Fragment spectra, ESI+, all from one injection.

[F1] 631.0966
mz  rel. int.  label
177.0078  6
219.0178  5  C4H11O8S+
325.0007  15  C13H9O8S+
343.0121  15  C13H11O9S+
361.0226  100  C13H13O10S+
379.0337  22  C13H15O11S+
385.0225  12  C15H13O10S+
403.0337  28  C15H15O11S+
427.0345  7
429.0493  6  C17H17O11S+
451.0367  4  C15H15O16+
457.0460  6
469.0447  17  C19H17O12S+
487.0547  57  C19H19O13S+
505.0662  17  C19H21O14S+
511.0546  71  C21H19O13S+
529.0648  24  C21H21O14S+
631.1058  7
Annotation: Level 4: C25H26O17S | [M+H]+. Observed at 4.9 min.

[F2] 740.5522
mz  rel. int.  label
81.0705  1
87.0445  1
89.0601  17  C4H9O2+
95.0856  1
133.0859  12  C6H13O3+
177.1120  4
306.2789  3
309.2784  100  C20H37O2+
335.2942  1
337.2741  1
353.3051  2
Annotation: Ion C38H78NO12+, likely [M+NH4]+ of C38H74O12; structure open. Likely class: Fatty Acyls. Observed at 7.8 min.
Possible structures for C38H74O12 [M+NH4]+ (probability): CCCCCCCCC=CCCCCCCCC(=O)OCCOCCOCCOCCOCCOCCOCCOCCOCCOCCO (in silico): 0.22 | not listed: 0.78

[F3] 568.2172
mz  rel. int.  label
105.0337  8  C7H5O+
149.0596  100  C9H9O2+
193.0857  44  C11H13O3+
283.2628  3
284.2943  4
311.2940  3
312.3257  3
341.1018  5  C19H17O6+
385.1274  2
Annotation: Ion C30H34NO10+, likely [M+NH4]+ of C30H30O10; structure open. Observed at 8.0 min.
Possible structures for C30H30O10 [M+NH4]+ (probability): O=C(OCCOCCOC(=O)c1ccccc1C(=O)OCCOCCOC(=O)c1ccccc1)c1ccccc1 (in silico): 0.19 | not listed: 0.81

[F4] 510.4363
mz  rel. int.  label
57.0707  17  C4H9+
71.0862  24  C5H11+
73.0654  5  C4H9O+
83.0862  4
85.1017  17  C6H13+
89.0602  100
97.1015  5  C7H13+
99.1171  4
111.1171  4
117.0911  3
133.0859  67
177.1120  22
195.1224  4
239.1489  4
255.2315  4
283.1749  18  C12H27O7+
299.2942  6
493.4091  17  C27H57O7+
Annotation: Ion C27H60NO7+, likely [M+NH4]+ of C27H56O7; structure open. Likely class: Organooxygen compounds. Observed at 8.3 min.
Possible structures for C27H56O7 [M+NH4]+ (probability): CCCCCCCCCCCCCCCOCCOCCOCCOCCOCCOCCO: 0.50 | not listed: 0.50

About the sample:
Organism: Opuntia streptacantha
Acquired on: Orbitrap Fusion
Study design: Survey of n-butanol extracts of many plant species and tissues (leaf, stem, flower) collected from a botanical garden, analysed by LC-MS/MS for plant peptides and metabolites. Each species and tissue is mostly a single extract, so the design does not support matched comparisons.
Setting: botanical garden, adult live plants
Material: leaf
Study: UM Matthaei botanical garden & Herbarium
